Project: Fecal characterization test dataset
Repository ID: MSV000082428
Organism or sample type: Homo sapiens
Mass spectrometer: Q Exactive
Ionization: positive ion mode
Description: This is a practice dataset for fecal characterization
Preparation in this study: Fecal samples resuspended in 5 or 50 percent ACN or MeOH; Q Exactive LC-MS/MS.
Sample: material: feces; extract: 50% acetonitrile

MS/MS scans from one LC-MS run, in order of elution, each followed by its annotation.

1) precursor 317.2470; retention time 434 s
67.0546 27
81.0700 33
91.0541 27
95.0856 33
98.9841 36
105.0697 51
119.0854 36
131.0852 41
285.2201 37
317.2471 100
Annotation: The ion is C21H33O2+. (p = 1.00).
Peak formulas, by exact mass: m/z 317.2471 C21H33O2+ (precursor); m/z 285.2201 C20H29O+; m/z 131.0852 C10H11+; m/z 119.0854 C9H11+; m/z 105.0697 C8H9+; m/z 95.0856 C7H11+; m/z 91.0541 C7H7+; m/z 81.0700 C6H9+; m/z 67.0546 C5H7+

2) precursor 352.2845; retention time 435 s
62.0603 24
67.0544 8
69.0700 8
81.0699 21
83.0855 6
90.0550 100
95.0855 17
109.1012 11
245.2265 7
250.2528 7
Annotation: C21H37NO3, [M+H]+: FA 18:2 amide of alanine or an isomer (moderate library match). Belongs to N-acyl amide.
Peak formulas, by exact mass: m/z 245.2265 C18H29+; m/z 109.1012 C8H13+; m/z 95.0855 C7H11+; m/z 90.0550 C3H8NO2+; m/z 83.0855 C6H11+; m/z 81.0699 C6H9+; m/z 69.0700 C5H9+; m/z 67.0544 C5H7+; m/z 62.0603 C2H8NO+

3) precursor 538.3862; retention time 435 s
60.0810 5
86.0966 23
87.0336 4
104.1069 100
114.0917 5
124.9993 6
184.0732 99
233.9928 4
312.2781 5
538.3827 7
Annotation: Lipid: LPC 19:0 (C27H56NO7P, [M+H]+).
Peak formulas, by exact mass: m/z 538.3827 C27H57NO7P+ (precursor); m/z 184.0732 C5H15NO4P+; m/z 124.9993 C2H6O4P+; m/z 114.0917 C6H12NO+; m/z 104.1069 C5H14NO+; m/z 86.0966 C5H12N+; m/z 60.0810 C3H10N+

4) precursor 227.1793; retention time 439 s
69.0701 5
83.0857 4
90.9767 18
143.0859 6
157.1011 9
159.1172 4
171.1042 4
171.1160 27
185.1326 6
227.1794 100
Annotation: The ion is C17H23+. Possibly formed in the source. (p = 1.00).
Peak formulas, by exact mass: m/z 227.1794 C17H23+ (precursor); m/z 185.1326 C14H17+; m/z 171.1160 C13H15+; m/z 159.1172 C12H15+; m/z 157.1011 C12H13+; m/z 143.0859 C11H11+; m/z 83.0857 C6H11+; m/z 69.0701 C5H9+

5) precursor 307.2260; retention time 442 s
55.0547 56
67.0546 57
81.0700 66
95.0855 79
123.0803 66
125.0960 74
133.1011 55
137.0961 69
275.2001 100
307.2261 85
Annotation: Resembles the [M+H-H2O]+ spectrum of FA 18:3;O2 (m/z 293.2111); the precursor differs by +CH2. Ion formula C19H31O3+. Suggests one more CH2 (methylated form or homolog). The link is tentative.
Peak formulas, by exact mass: m/z 307.2261 C19H31O3+ (precursor); m/z 275.2001 C18H27O2+; m/z 137.0961 C9H13O+; m/z 133.1011 C10H13+; m/z 125.0960 C8H13O+; m/z 123.0803 C8H11O+; m/z 95.0855 C7H11+; m/z 81.0700 C6H9+; m/z 67.0546 C5H7+; m/z 55.0547 C4H7+

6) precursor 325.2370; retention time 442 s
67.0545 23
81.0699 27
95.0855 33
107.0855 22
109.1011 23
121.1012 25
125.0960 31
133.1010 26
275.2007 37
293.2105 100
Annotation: C19H33O4+; most likely C19H32O4 as [M+H]+. No structure assigned. (p = 0.87).
Peak formulas, by exact mass: m/z 293.2105 C18H29O3+; m/z 275.2007 C18H27O2+; m/z 133.1010 C10H13+; m/z 125.0960 C8H13O+; m/z 121.1012 C9H13+; m/z 109.1011 C8H13+; m/z 107.0855 C8H11+; m/z 95.0855 C7H11+; m/z 81.0699 C6H9+; m/z 67.0545 C5H7+

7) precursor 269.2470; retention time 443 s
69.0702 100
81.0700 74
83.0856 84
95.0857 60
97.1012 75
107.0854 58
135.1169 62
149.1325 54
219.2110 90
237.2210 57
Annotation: The ion is C17H33O2+. Likely class: Fatty Acyls. (p = 1.00).
Peak formulas, by exact mass: m/z 237.2210 C16H29O+; m/z 219.2110 C16H27+; m/z 135.1169 C10H15+; m/z 107.0854 C8H11+; m/z 97.1012 C7H13+; m/z 95.0857 C7H11+; m/z 83.0856 C6H11+; m/z 81.0700 C6H9+; m/z 69.0702 C5H9+
Chance of each structure for C17H34O3 [M+H-H2O]+: methyl 7-hydroxyhexadecanoate, CCCCCCCCCC(O)CCCCCC(=O)OC, p=0.07; methyl 10-hydroxyhexadecanoate, CCCCCCC(O)CCCCCCCCC(=O)OC, p=0.07; methyl 8-hydroxyhexadecanoate, CCCCCCCCC(O)CCCCCCC(=O)OC, p=0.06; methyl 6-hydroxyhexadecanoate, CCCCCCCCCCC(O)CCCCC(=O)OC, p=0.05; methyl 9-hydroxyhexadecanoate, CCCCCCCC(O)CCCCCCCC(=O)OC, p=0.03; other, p=0.72

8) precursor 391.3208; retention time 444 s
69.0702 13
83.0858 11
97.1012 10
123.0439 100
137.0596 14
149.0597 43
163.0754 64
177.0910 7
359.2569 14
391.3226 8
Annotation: The ion is C25H43O3+. Likely class: Fatty Acyls. (p = 1.00).
Peak formulas, by exact mass: m/z 391.3226 C25H43O3+ (precursor); m/z 177.0910 C11H13O2+; m/z 163.0754 C10H11O2+; m/z 149.0597 C9H9O2+; m/z 137.0596 C8H9O2+; m/z 123.0439 C7H7O2+; m/z 97.1012 C7H13+; m/z 83.0858 C6H11+; m/z 69.0702 C5H9+
Chance of each structure for C25H42O3 [M+H]+: 1-(3,5-dihydroxyphenyl)nonadecan-2-one, CCCCCCCCCCCCCCCCCC(=O)Cc1cc(O)cc(O)c1, p=0.10; OCCCCCCCCCCC=CCCCCCCCc1cc(O)cc(O)c1 (in silico), p=0.03; other, p=0.87

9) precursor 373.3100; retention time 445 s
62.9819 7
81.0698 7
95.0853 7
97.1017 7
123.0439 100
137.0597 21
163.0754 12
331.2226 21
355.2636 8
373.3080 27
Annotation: The ion is C25H41O2+. This ion alone may not settle the call. (p = 0.95).
Peak formulas, by exact mass: m/z 373.3080 C25H41O2+ (precursor); m/z 163.0754 C10H11O2+; m/z 137.0597 C8H9O2+; m/z 123.0439 C7H7O2+; m/z 97.1017 C7H13+; m/z 95.0853 C7H11+; m/z 81.0698 C6H9+

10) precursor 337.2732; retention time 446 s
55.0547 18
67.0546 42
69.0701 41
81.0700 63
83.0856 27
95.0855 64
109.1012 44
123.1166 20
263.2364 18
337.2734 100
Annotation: The ion is C21H37O3+. (p = 1.00).
Peak formulas, by exact mass: m/z 337.2734 C21H37O3+ (precursor); m/z 263.2364 C18H31O+; m/z 123.1166 C9H15+; m/z 109.1012 C8H13+; m/z 95.0855 C7H11+; m/z 83.0856 C6H11+; m/z 81.0700 C6H9+; m/z 69.0701 C5H9+; m/z 67.0546 C5H7+; m/z 55.0547 C4H7+

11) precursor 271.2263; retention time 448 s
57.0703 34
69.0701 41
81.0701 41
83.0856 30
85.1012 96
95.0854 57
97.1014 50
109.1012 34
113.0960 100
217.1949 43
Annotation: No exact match. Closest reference: 9,10-Dihydroxystearic acid, CCCCCCCCC(O)C(O)CCCCCCCC(=O)O ([M+H-H2O]+ 299.2581), shifted by -28.0313 (-C2H4). That gives C16H31O3+. The link is tentative.
Peak formulas, by exact mass: m/z 217.1949 C16H25+; m/z 113.0960 C7H13O+; m/z 109.1012 C8H13+; m/z 97.1014 C7H13+; m/z 95.0854 C7H11+; m/z 85.1012 C6H13+; m/z 83.0856 C6H11+; m/z 81.0701 C6H9+; m/z 69.0701 C5H9+; m/z 57.0703 C4H9+

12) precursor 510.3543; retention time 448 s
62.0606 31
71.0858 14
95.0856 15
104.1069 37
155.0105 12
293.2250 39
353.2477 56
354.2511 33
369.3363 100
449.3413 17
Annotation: Lipid: LPE 20:0 (C25H52NO7P, [M+H]+).
Peak formulas, by exact mass: m/z 369.3363 C23H45O3+; m/z 293.2250 C15H34O3P+; m/z 155.0105 C3H8O5P+; m/z 95.0856 C7H11+; m/z 71.0858 C5H11+; m/z 62.0606 C2H8NO+

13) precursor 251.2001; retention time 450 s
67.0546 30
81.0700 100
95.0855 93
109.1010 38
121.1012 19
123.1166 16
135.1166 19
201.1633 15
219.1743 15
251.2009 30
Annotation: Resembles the [M+H-H2O]+ spectrum of FA 18:2;O methyl ester (m/z 293.2475); the precursor differs by -C3H6. That gives C16H27O2+. The scaffold is a hypothesis.
Peak formulas, by exact mass: m/z 251.2009 C16H27O2+ (precursor); m/z 219.1743 C15H23O+; m/z 201.1633 C15H21+; m/z 135.1166 C10H15+; m/z 123.1166 C9H15+; m/z 121.1012 C9H13+; m/z 109.1010 C8H13+; m/z 95.0855 C7H11+; m/z 81.0700 C6H9+; m/z 67.0546 C5H7+

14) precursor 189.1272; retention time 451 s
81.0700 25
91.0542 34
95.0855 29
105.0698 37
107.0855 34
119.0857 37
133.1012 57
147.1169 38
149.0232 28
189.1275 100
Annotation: The ion is C13H17O+. (p = 1.00).
Peak formulas, by exact mass: m/z 189.1275 C13H17O+ (precursor); m/z 147.1169 C11H15+; m/z 133.1012 C10H13+; m/z 119.0857 C9H11+; m/z 107.0855 C8H11+; m/z 105.0698 C8H9+; m/z 95.0855 C7H11+; m/z 91.0542 C7H7+; m/z 81.0700 C6H9+

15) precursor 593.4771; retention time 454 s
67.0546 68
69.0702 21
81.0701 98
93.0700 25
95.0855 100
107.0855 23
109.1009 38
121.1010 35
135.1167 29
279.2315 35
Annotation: The ion is C36H65O6+. Likely class: Fatty Acyls. (p = 0.99).
Peak formulas, by exact mass: m/z 279.2315 C18H31O2+; m/z 135.1167 C10H15+; m/z 121.1010 C9H13+; m/z 109.1009 C8H13+; m/z 107.0855 C8H11+; m/z 95.0855 C7H11+; m/z 93.0700 C7H9+; m/z 81.0701 C6H9+; m/z 69.0702 C5H9+; m/z 67.0546 C5H7+

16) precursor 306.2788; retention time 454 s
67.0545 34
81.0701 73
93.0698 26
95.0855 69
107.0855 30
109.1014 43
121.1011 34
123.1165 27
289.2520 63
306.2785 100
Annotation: The ion is C20H36NO+. (p = 0.99).
Peak formulas, by exact mass: m/z 306.2785 C20H36NO+ (precursor); m/z 289.2520 C20H33O+; m/z 123.1165 C9H15+; m/z 121.1011 C9H13+; m/z 109.1014 C8H13+; m/z 107.0855 C8H11+; m/z 95.0855 C7H11+; m/z 93.0698 C7H9+; m/z 81.0701 C6H9+; m/z 67.0545 C5H7+

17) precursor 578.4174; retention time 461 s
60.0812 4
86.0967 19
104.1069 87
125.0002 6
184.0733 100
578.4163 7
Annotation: [M+H]+ of LPC 22:1, C30H60NO7P (rule-based lipid annotation).
Peak formulas, by exact mass: m/z 578.4163 C30H61NO7P+ (precursor); m/z 184.0733 C5H15NO4P+; m/z 125.0002 C2H6O4P+; m/z 104.1069 C5H14NO+; m/z 86.0967 C5H12N+; m/z 60.0812 C3H10N+

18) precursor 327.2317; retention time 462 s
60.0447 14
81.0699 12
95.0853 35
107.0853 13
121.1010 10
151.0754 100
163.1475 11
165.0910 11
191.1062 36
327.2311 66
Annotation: The ion is C22H31O2+. Possibly formed in the source. (p = 0.99).
Peak formulas, by exact mass: m/z 327.2311 C22H31O2+ (precursor); m/z 191.1062 C12H15O2+; m/z 165.0910 C10H13O2+; m/z 163.1475 C12H19+; m/z 151.0754 C9H11O2+; m/z 121.1010 C9H13+; m/z 107.0853 C8H11+; m/z 95.0853 C7H11+; m/z 81.0699 C6H9+

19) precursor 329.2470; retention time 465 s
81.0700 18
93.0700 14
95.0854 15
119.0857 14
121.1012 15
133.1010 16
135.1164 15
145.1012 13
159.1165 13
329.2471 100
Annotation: The ion is C22H33O2+. Likely class: Fatty Acyls. (p = 1.00).
Peak formulas, by exact mass: m/z 329.2471 C22H33O2+ (precursor); m/z 159.1165 C12H15+; m/z 145.1012 C11H13+; m/z 135.1164 C10H15+; m/z 133.1010 C10H13+; m/z 121.1012 C9H13+; m/z 119.0857 C9H11+; m/z 95.0854 C7H11+; m/z 93.0700 C7H9+; m/z 81.0700 C6H9+

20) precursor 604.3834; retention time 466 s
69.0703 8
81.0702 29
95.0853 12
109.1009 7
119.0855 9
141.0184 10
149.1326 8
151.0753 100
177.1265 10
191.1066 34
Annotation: C34H54NO8+; most likely C34H50O8 as [M+NH4]+. No structure assigned. (p = 0.97).
Peak formulas, by exact mass: m/z 191.1066 C12H15O2+; m/z 177.1265 C12H17O+; m/z 151.0753 C9H11O2+; m/z 149.1326 C11H17+; m/z 141.0184 C6H5O4+; m/z 119.0855 C9H11+; m/z 109.1009 C8H13+; m/z 95.0853 C7H11+; m/z 81.0702 C6H9+; m/z 69.0703 C5H9+

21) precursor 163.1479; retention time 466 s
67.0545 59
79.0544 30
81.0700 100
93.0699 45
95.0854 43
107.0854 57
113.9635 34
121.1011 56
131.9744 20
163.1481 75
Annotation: The ion is C12H19+. (p = 0.99).
Peak formulas, by exact mass: m/z 163.1481 C12H19+ (precursor); m/z 121.1011 C9H13+; m/z 107.0854 C8H11+; m/z 95.0854 C7H11+; m/z 93.0699 C7H9+; m/z 81.0700 C6H9+; m/z 79.0544 C6H7+; m/z 67.0545 C5H7+

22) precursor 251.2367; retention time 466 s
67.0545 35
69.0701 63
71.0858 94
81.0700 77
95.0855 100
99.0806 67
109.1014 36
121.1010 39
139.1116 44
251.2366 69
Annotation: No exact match. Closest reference: FA 18:1 ([M+H-H2O]+ 265.2526), shifted by -14.0157 (-CH2). That gives C17H31O+. The scaffold is a hypothesis.
Peak formulas, by exact mass: m/z 251.2366 C17H31O+ (precursor); m/z 139.1116 C9H15O+; m/z 121.1010 C9H13+; m/z 109.1014 C8H13+; m/z 99.0806 C6H11O+; m/z 95.0855 C7H11+; m/z 81.0700 C6H9+; m/z 71.0858 C5H11+; m/z 69.0701 C5H9+; m/z 67.0545 C5H7+

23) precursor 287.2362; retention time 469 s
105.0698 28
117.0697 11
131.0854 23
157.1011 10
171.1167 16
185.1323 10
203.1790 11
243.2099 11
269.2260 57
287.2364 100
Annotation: The ion is C20H31O+. (p = 1.00).
Peak formulas, by exact mass: m/z 287.2364 C20H31O+ (precursor); m/z 269.2260 C20H29+; m/z 243.2099 C18H27+; m/z 203.1790 C15H23+; m/z 185.1323 C14H17+; m/z 171.1167 C13H15+; m/z 157.1011 C12H13+; m/z 131.0854 C10H11+; m/z 117.0697 C9H9+; m/z 105.0698 C8H9+

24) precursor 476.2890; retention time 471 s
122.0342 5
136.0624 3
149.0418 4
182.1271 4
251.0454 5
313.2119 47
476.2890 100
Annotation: No annotation.

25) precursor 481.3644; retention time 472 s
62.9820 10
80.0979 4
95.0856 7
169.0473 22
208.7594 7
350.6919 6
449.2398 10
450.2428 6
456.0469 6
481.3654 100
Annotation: No annotation.

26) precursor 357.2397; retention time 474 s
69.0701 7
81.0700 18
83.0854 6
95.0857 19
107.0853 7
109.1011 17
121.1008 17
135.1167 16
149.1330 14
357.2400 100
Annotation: The ion is C21H34NaO3+. This ion alone may not settle the call. (p = 0.97).
Peak formulas, by exact mass: m/z 357.2400 C21H34NaO3+ (precursor); m/z 149.1330 C11H17+; m/z 135.1167 C10H15+; m/z 121.1008 C9H13+; m/z 109.1011 C8H13+; m/z 107.0853 C8H11+; m/z 95.0857 C7H11+; m/z 83.0854 C6H11+; m/z 81.0700 C6H9+; m/z 69.0701 C5H9+

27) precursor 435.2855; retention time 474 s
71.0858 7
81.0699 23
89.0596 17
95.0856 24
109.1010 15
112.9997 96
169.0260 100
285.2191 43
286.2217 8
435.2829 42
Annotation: C22H44O6P+; most likely C22H43O6P as [M+H]+. No structure assigned. (p = 0.95).
Peak formulas, by exact mass: m/z 435.2829 C22H44O6P+ (precursor); m/z 169.0260 C4H10O5P+; m/z 112.9997 CH6O4P+; m/z 109.1010 C8H13+; m/z 95.0856 C7H11+; m/z 81.0699 C6H9+; m/z 71.0858 C5H11+
Chance of each structure for C22H43O6P [M+H]+: CCCCCCCCC=CCCCCCCC=COCC(O)COP(=O)(O)OC (in silico), p=0.15; other, p=0.85

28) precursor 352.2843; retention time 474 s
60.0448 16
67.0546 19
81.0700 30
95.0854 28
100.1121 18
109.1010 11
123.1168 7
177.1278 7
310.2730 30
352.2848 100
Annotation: The ion is C21H38NO3+. Likely class: Fatty Acyls. (p = 0.99).
Peak formulas, by exact mass: m/z 352.2848 C21H38NO3+ (precursor); m/z 310.2730 C19H36NO2+; m/z 177.1278 C12H17O+; m/z 123.1168 C9H15+; m/z 109.1010 C8H13+; m/z 100.1121 C6H14N+; m/z 95.0854 C7H11+; m/z 81.0700 C6H9+; m/z 67.0546 C5H7+; m/z 60.0448 C2H6NO+

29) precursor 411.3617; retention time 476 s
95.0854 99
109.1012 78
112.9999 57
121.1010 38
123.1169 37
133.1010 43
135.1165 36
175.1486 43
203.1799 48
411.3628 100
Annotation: The ion is C29H47O+. Likely class: Prenol lipids. (p = 1.00).
Peak formulas, by exact mass: m/z 411.3628 C29H47O+ (precursor); m/z 203.1799 C15H23+; m/z 175.1486 C13H19+; m/z 135.1165 C10H15+; m/z 133.1010 C10H13+; m/z 123.1169 C9H15+; m/z 121.1010 C9H13+; m/z 109.1012 C8H13+; m/z 95.0854 C7H11+

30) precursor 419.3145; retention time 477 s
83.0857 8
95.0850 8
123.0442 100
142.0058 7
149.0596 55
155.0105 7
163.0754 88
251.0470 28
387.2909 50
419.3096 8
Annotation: The ion is C26H43O4+. (p = 0.99).
Peak formulas, by exact mass: m/z 387.2909 C25H39O3+; m/z 163.0754 C10H11O2+; m/z 149.0596 C9H9O2+; m/z 123.0442 C7H7O2+; m/z 95.0850 C7H11+; m/z 83.0857 C6H11+
